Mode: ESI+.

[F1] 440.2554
strong (>30%): 72.0808 [C4H10N+] 107.0492 [C7H7O+] 147.0442 [C9H7O2+] 206.1177 [C12H16NO2+] 294.2179 [C16H28N3O2+] 440.2551 [precursor]
medium (5-30%): 70.0653 [C4H8N+] 84.0444 [C4H6NO+] 84.0810 [C5H10N+] 86.0965 [C5H12N+] 91.0544 [C7H7+] 116.0707 [C5H10NO2+] 119.0493 [C8H7O+] 130.0500 [C5H8NO3+] 148.0393 [C8H6NO2+] 149.0598 [C9H9O2+] 155.0444 223.1443 [C12H19N2O2+] 277.1913 [C16H25N2O2+] 293.0801 297.1564 423.2270 [C25H31N2O4+ (NH3 lost)]
weak (<5%): 100.0756 110.0713 [C5H8N3+] 112.1125 122.0274 188.0380 205.1337 [C12H17N2O+] 218.1180 276.2078 [C16H26N3O+] 325.1504
-> Likely formula C25H33N3O4 ([M+H]+, ion C25H34N3O4+). (p = 0.93). RT = 229 s.
Possible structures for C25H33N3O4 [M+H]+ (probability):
- 0.06 O=C(C=Cc1ccc(O)cc1)NCCCCNCCCNC(=O)CCc1ccc(O)cc1 (in silico)
- 0.04 NCCCCN(CCCNC(=O)CCc1ccc(O)cc1)C(=O)C=Cc1ccc(O)cc1 (in silico)
- 0.90 not listed

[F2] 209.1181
strong (>30%): 79.0542 [C6H7+] 93.0701 [C7H9+] 107.0856 [C8H11+] 121.0648 [C8H9O+ (C4H8O2 lost)] 121.1013 [C9H13+ (C3H4O3 lost)] 131.0857 [C10H11+ (C2H6O3 lost)] 145.1013 149.0962 [C10H13O+ (C2H4O2 lost)] 163.1118 [C11H15O+ (CH2O2 lost)] 191.1067 [C12H15O2+ (H2O lost)] 209.1171 [precursor]
medium (5-30%): 55.0546 [C4H7+] 67.0543 [C5H7+] 69.0701 [C5H9+] 71.0493 [C4H7O+] 81.0699 [C6H9+] 83.0492 [C5H7O+] 91.0543 [C7H7+] 95.0492 [C6H7O+] 97.0651 [C6H9O+] 105.0700 [C8H9+] 107.0492 [C7H7O+] 109.0650 [C7H9O+] 117.0702 [C9H9+ (C3H8O3 lost)] 119.0857 [C9H11+ (C3H6O3 lost)] 120.0809 135.0807 [C9H11O+ (C3H6O2 lost)] 135.1173 [C10H15+ (C2H2O3 lost)] 149.0595 [C9H9O2+ (C3H8O lost)] 153.1389 163.0583 163.0751 165.0911 [C10H13O2+ (C2H4O lost)] 167.0704 [C9H11O3+ (C3H6 lost)] 167.1067 [C10H15O2+ (C2H2O lost)] 181.1339
-> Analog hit: Dihydrojasmonic Acid | CCCCCC1C(=O)CCC1CC(=O)O | [M+H-H2O]+ | delta +13.9793 | +O -H2. Ion formula C12H17O3+. The link is tentative. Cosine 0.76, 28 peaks. RT = 232 s

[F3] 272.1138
strong (>30%): 70.0652 113.0711 141.0659 191.0705 [C11H11O3+ (CH7NO3 lost)] 209.0809 [C11H13O4+ (CH5NO2 lost)] 237.0759 [C12H13O5+ (H2O + NH3 lost)]
medium (5-30%): 121.0650 [C8H9O+] 149.0605 [C9H9O2+] 163.0756 [C10H11O2+] 177.0550 [C10H9O3+ (C2H9NO3 lost)] 209.1272 219.0655 [C12H11O4+ (2 H2O + NH3 lost)] 229.1548
weak (<5%): 86.0964 125.0710 135.0804 [C9H11O+] 154.0868 [C8H12NO2+]
-> The ion is C12H18NO6+. (p = 0.98). RT = 233 s

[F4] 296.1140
strong (>30%): 85.0284 [C4H5O2+] 120.0809 [C8H10N+] 166.0864 [C9H12NO2+]
medium (5-30%): 84.0807 [C5H10N+] 103.0543 [C8H7+] 114.0662 181.0495 [C9H9O4+] 182.1292 191.1180 250.1076 [C13H16NO4+ (CH2O2 lost)]
weak (<5%): 70.0654 131.0338 131.0492 139.0741 140.0821
-> Likely formula C14H17NO6 ([M+H]+, ion C14H18NO6+). Likely class: Carboxylic acids and derivatives. (p = 0.94). RT = 233 s.
Possible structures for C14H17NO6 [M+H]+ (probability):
- 0.20 O=C(CCC(O)C(=O)O)NC(Cc1ccccc1)C(=O)O (in silico)
- 0.03 2-[[(1R)-1-carboxy-2-phenylethyl]amino]pentanedioic acid, O=C(O)CCC(NC(Cc1ccccc1)C(=O)O)C(=O)O
- 0.77 not listed

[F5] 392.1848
strong (>30%): 70.0652 [C4H8N+] 86.0965 [C5H12N+] 102.0551 [C4H8NO2+] 116.0707 [C5H10NO2+] 120.0809 [C8H10N+] 215.1391 [C10H19N2O3+]
medium (5-30%): 56.0498 [C3H6N+] 60.0446 [C2H6NO+] 70.0289 [C3H4NO+] 72.0808 [C4H10N+] 74.0601 [C3H8NO+] 84.0443 [C4H6NO+] 84.0808 [C5H10N+] 87.0442 [C4H7O2+] 88.0394 [C3H6NO2+] 104.0531 [C4H10NS+] 114.0551 [C5H8NO2+] 124.1123 [C8H14N+] 130.0502 [C5H8NO3+] 130.0654 [C9H8N+] 130.0862 [C6H12NO2+] 136.0760 [C8H10NO+] 141.1022 [C7H13N2O+] 150.0586 [C5H12NO2S+] 155.1182 [C8H15N2O+] 156.1022 [C8H14NO2+] 169.1339 [C9H17N2O+] 170.1176 [C9H16NO2+] 185.0923 [C8H13N2O3+] 233.1313 [C10H21N2O2S+] 243.1339 [C11H19N2O4+] 249.1232 [C13H17N2O3+] 261.1273 [C11H21N2O3S+] 263.1404 [C14H19N2O3+] 277.1180 [C14H17N2O4+] 328.2226 [C16H30N3O4+ (O2S lost)]
-> Likely formula C16H29N3O6S ([M+H]+, ion C16H30N3O6S+). Likely class: Polypeptides. (p = 0.91). RT = 234 s

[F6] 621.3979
strong (>30%): 70.0652 [C4H8N+] 84.0809 [C5H10N+] 86.0965 [C5H12N+] 120.0809 [C8H10N+] 187.1443 [C9H19N2O2+] 621.3970 [precursor]
medium (5-30%): 56.0497 [C3H6N+] 72.0808 [C4H10N+] 74.0601 [C3H8NO+] 84.0445 [C4H6NO+] 86.0601 [C4H8NO+] 101.0712 [C4H9N2O+] 129.1023 [C6H13N2O+] 130.0864 [C6H12NO2+] 143.1182 [C7H15N2O+] 147.1129 [C6H15N2O2+] 155.0817 [C7H11N2O2+] 215.1392 [C10H19N2O3+] 229.1174 233.1651 [C14H21N2O+] 260.1970 [C12H26N3O3+] 362.2049 [C14H28N5O6+] 407.2654
weak (<5%): 58.0654 69.0440 71.0686 104.0528 110.0716 [C5H8N3+] 116.0707 127.0866 137.0595 142.1229 169.1337 [C9H17N2O+] 286.1385
-> Likely formula C31H52N6O7 ([M+H]+, ion C31H53N6O7+). (p = 0.99). RT = 236 s.
Possible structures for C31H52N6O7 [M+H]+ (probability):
- 0.04 CCC(C)C(NC(=O)C(Cc1ccccc1)NC(=O)C(NC(=O)C(N)C(C)O)C(C)CC)C(=O)NC(CCCCN)C(=O)O (in silico)
- 0.03 CC(C)CC(NC(=O)C(Cc1ccccc1)NC(=O)C(CC(C)C)NC(=O)C(N)C(C)O)C(=O)NC(CCCCN)C(=O)O (in silico)
- 0.03 CCC(C)C(NC(=O)C(N)C(C)O)C(=O)NC(Cc1ccccc1)C(=O)NC(CC(C)C)C(=O)NC(CCCCN)C(=O)O (in silico)
- 0.90 not listed

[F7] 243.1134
strong (>30%): 86.0965 91.0543 [C7H7+] 119.0857 [C9H11+] 160.1121 [C11H14N+ (C3HNO2 lost)] 179.1067 187.1231 [C12H15N2+ (C2O2 lost)] 215.1180 [C13H15N2O+ (CO lost)]
medium (5-30%): 68.0496 [C4H6N+] 70.0651 [C4H8N+] 84.0445 [C4H6NO+] 103.0543 [C8H7+] 105.0702 [C8H9+] 114.0552 [C5H8NO2+] 117.0699 [C9H9+] 124.0633 132.1021 133.1014 [C10H13+] 137.0961 161.0965 [C11H13O+ (C3H2N2O lost)] 165.0910 [C10H13O2+ (C4H2N2 lost)] 170.0963 [C12H12N+ (C2H3NO2 lost)] 189.0910 [C12H13O2+ (C2H2N2 lost)] 197.1288 207.1009 225.1121 243.1128 [precursor]
weak (<5%): 67.0544 72.0810 79.0545 83.0493 93.0702 125.0599 [C7H9O2+] 132.0811 197.1096
-> Ion formula probably C14H15N2O2+. Likely class: Carboxylic acids and derivatives. (p = 0.72). RT = 236 s

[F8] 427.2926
strong (>30%): 70.0652 [C4H8N+] 215.1393 [C10H19N2O3+]
medium (5-30%): 72.0808 [C4H10N+] 84.0808 [C5H10N+] 86.0965 [C5H12N+] 116.0708 [C5H10NO2+] 185.1655 [C10H21N2O+]
weak (<5%): 120.0811 [C8H10N+]
-> Likely formula C21H38N4O5 ([M+H]+, ion C21H39N4O5+). Likely class: Polypeptides. (p = 0.97). RT = 237 s.
Possible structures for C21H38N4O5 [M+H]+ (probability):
- 0.15 CC(C)CC(NC(=O)C(N)C(C)C)C(=O)N1CCCC1C(=O)NC(C(=O)O)C(C)C
- 0.07 CCC(C)C(NC(=O)C(N)C(C)C)C(=O)N1CCCC1C(=O)NC(C(=O)O)C(C)C (in silico)
- 0.78 not listed

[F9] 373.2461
strong (>30%): 86.0965 [C5H12N+] 157.1337 [C8H17N2O+]
medium (5-30%): 84.0808 [C5H10N+] 132.1021 [C6H14NO2+] 143.1181 [C7H15N2O+] 181.0499 [C9H9O4+] 185.1285 [C9H17N2O2+] 189.1233 [C8H17N2O3+] 242.1502 [C11H20N3O3+]
weak (<5%): 70.0653 197.1173 [C11H17O3+] 312.1920 [C15H26N3O4+ (C2H7NO lost)] 355.2260
-> Likely formula C17H32N4O5 ([M+H]+, ion C17H33N4O5+). Likely class: Polypeptides. (p = 0.95). RT = 240 s

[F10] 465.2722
strong (>30%): 72.0809 [C4H10N+] 136.0758 [C8H10NO+] 207.1129 [C11H15N2O2+] 235.1079 [C12H15N2O3+]
medium (5-30%): 55.0545 [C4H7+] 70.0652 [C4H8N+] 84.0809 [C5H10N+] 86.0965 [C5H12N+] 120.0808 [C8H10N+] 231.1704 [C11H23N2O3+] 334.1752 [C17H24N3O4+] 437.2383 [C21H33N4O6+ (C2H4 lost)]
weak (<5%): 56.0497 84.0444 91.0542 [C7H7+] 110.0714 116.0707 119.0492 [C8H7O+] 132.1022 [C6H14NO2+] 151.0390 [C8H7O3+] 280.1653 [C14H22N3O3+]
-> Likely formula C23H36N4O6 ([M+H]+, ion C23H37N4O6+). (p = 0.97). RT = 240 s

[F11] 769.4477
strong (>30%): 70.0652 [C4H8N+] 72.0808 [C4H10N+] 203.1026 [C8H15N2O4+]
medium (5-30%): 84.0808 [C5H10N+] 86.0966 [C5H12N+] 143.1183 [C7H15N2O+] 171.1127 [C8H15N2O2+] 183.1495 [C10H19N2O+] 240.1348 [C11H18N3O3+] 413.2392 549.3389
weak (<5%): 55.0545 110.0709 129.1021 159.1126 169.1334 [C9H17N2O+] 197.1290 211.1449 [C11H19N2O2+] 258.1442 339.2012 357.2148 769.4458 [precursor]
-> Likely formula C35H60N8O11 ([M+H]+, ion C35H61N8O11+). (p = 0.91). RT = 242 s

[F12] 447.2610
strong (>30%): 70.0652 [C4H8N+] 217.1336 [C13H17N2O+] 245.1285 [C14H17N2O2+] 271.0601
medium (5-30%): 86.0964 [C5H12N+] 120.0809 [C8H10N+] 203.1386 [C9H19N2O3+] 358.2126 [C20H28N3O3+ (C3H7NO2 lost)] 447.2626 [precursor]
weak (<5%): 84.0808 [C5H10N+] 85.0283 233.1647 285.0757
-> Likely formula C23H34N4O5 ([M+H]+, ion C23H35N4O5+). Likely class: Polypeptides. (p = 0.97). RT = 245 s.
Possible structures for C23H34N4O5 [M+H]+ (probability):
- 0.08 CC(C)CC(NC(=O)C(Cc1ccccc1)NC(=O)C1CCCN1)C(=O)NC(C)C(=O)O (in silico)
- 0.07 CCC(C)C(NC(=O)C(Cc1ccccc1)NC(=O)C1CCCN1)C(=O)NC(C)C(=O)O (in silico)
- 0.85 not listed

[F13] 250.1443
strong (>30%): 162.0915 [C10H12NO+ (C4H8O2 lost)] 174.0915 [C11H12NO+ (C3H8O2 lost)] 202.1230 [C13H16NO+ (CH4O2 lost)] 250.1440 [precursor]
medium (5-30%): 59.0494 [C3H7O+] 120.0810 [C8H10N+] 134.0602 [C8H8NO+] 146.0600 [C9H8NO+] 147.0435 [C9H7O2+] 160.0756 [C10H10NO+ (C4H10O2 lost)] 161.0838 [C10H11NO+•] 162.0549 [C9H8NO2+ (C5H12O lost)] 176.1068 [C11H14NO+ (C3H6O2 lost)] 186.0916 [C12H12NO+ (C2H8O2 lost)] 188.1073 [C12H14NO+ (C2H6O2 lost)] 190.1229 [C12H16NO+ (C2H4O2 lost)] 201.1145 [C13H15NO+•] 204.1024 [C12H14NO2+ (C2H6O lost)] 204.1382 [C13H18NO+ (CH2O2 lost)] 232.1337 [C14H18NO2+ (H2O lost)]
weak (<5%): 86.0964 [C5H12N+] 106.0651 [C7H8N+] 107.0729 128.8444 131.0849 [C10H11+] 137.0830 146.0975 [C10H12N+] 148.0759 [C9H10NO+] 159.0329 172.0758 [C11H10NO+ (C3H10O2 lost)] 175.0990 176.0719 [C10H10NO2+ (C4H10O lost)] 189.1145 [C12H15NO+•] 190.0867 [C11H12NO2+ (C3H8O lost)] 214.1231 [C14H16NO+ (2 H2O lost)] 220.1344 [C13H18NO2+ (CH2O lost)]
-> The ion is C14H20NO3+. (p = 0.99). RT = 247 s

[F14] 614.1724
strong (>30%): 175.0391 [C10H7O3+] 207.0654 [C11H11O4+]
medium (5-30%): 70.0652 84.0809 86.0965 91.0543 [C7H7+] 110.0714 119.0493 [C8H7O+] 126.0220 147.0441 [C9H7O2+] 181.0496 [C9H9O4+] 249.1121 [C14H17O4+] 462.2684
weak (<5%): 120.0808 463.2716
-> The ion is C26H32NO16+. (p = 0.94). RT = 249 s

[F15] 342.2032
strong (>30%): 70.0652 [C4H8N+] 86.0965 [C5H12N+] 116.0708 [C5H10NO2+]
medium (5-30%): 55.0181 [C3H3O+] 72.0809 [C4H10N+] 84.0809 [C5H10N+] 147.0439 [C9H7O2+] 179.0704 [C10H11O3+] 227.1398 [C11H19N2O3+] 229.1540 [C11H21N2O3+]
weak (<5%): 86.0598 119.0491 134.0958 151.0392 [C8H7O3+]
-> Likely formula C16H27N3O5 ([M+H]+, ion C16H28N3O5+). (p = 0.97). RT = 249 s

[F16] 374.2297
strong (>30%): 86.0965 [C5H12N+] 215.1391 [C10H19N2O3+]
medium (5-30%): 60.0446 [C2H6NO+] 69.0700 [C5H9+] 70.0652 [C4H8N+] 84.0809 [C5H10N+] 87.0441 [C4H7O2+] 88.0393 [C3H6NO2+] 96.0808 [C6H10N+] 102.0550 [C4H8NO2+] 114.0549 [C5H8NO2+] 155.1180 [C8H15N2O+] 156.1020 [C8H14NO2+] 170.1178 [C9H16NO2+] 243.1338 [C11H19N2O4+]
weak (<5%): 55.0182 70.0288 72.0808 84.0444 116.0708 132.1021 138.0913 [C8H12NO+] 181.0490 182.0532 215.1180
-> Likely formula C17H31N3O6 ([M+H]+, ion C17H32N3O6+). Likely class: Polypeptides. (p = 0.97). RT = 249 s

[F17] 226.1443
strong (>30%): 76.0393 [C2H6NO2+] 109.1013 [C8H13+]
medium (5-30%): 67.0544 [C5H7+] 69.0700 [C5H9+] 81.0700 [C6H9+] 123.1169 [C9H15+] 151.1122 [C10H15O+ (C2H5NO2 lost)] 158.0811 [C7H12NO3+ (C5H8 lost)] 180.1382 [C11H18NO+ (CH2O2 lost)] 226.1426 [precursor]
weak (<5%): 55.0545 [C4H7+] 93.0700 95.0493 [C6H7O+] 107.0856 [C8H11+] 109.0649 [C7H9O+] 112.0759 [C6H10NO+] 124.0762 133.1007 167.0707 [C9H11O3+ (C3H9N lost)] 170.0816 208.1328
-> The ion is C12H20NO3+. Likely class: Carboxylic acids and derivatives. (p = 1.00). RT = 250 s

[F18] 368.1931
strong (>30%): 69.0700 [C5H9+] 111.1170 [C8H15+] 139.1119 [C9H15O+] 157.1225 [C9H17O2+]
medium (5-30%): 55.0545 [C4H7+] 67.0544 [C5H7+] 70.0652 81.0700 [C6H9+] 84.0808 85.0284 [C4H5O2+] 86.0966 95.0128 [C5H3O2+] 116.0709 141.0185 [C6H5O4+] 154.0860 [C8H12NO2+] 175.1331 [C9H19O3+] 213.1236 261.0209
weak (<5%): 69.0335 72.0808 84.0445 93.0700 [C7H9+] 95.0854 97.0651 120.0810 121.1012 [C9H13+] 124.0762 126.0916 130.0495 180.0887 315.1425 322.7610
-> The ion is C15H30NO9+. (p = 0.99). RT = 251 s

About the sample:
Species: Mus musculus
Acquired on: Q Exactive
Study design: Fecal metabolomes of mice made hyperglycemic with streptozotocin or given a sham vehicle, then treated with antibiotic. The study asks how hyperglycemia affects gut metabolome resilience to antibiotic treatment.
Sample metadata: material: feces; method: Q Exactive; strain: C57BL/6J
Project: Hyperglycemic Gut Antibiotic Resilience
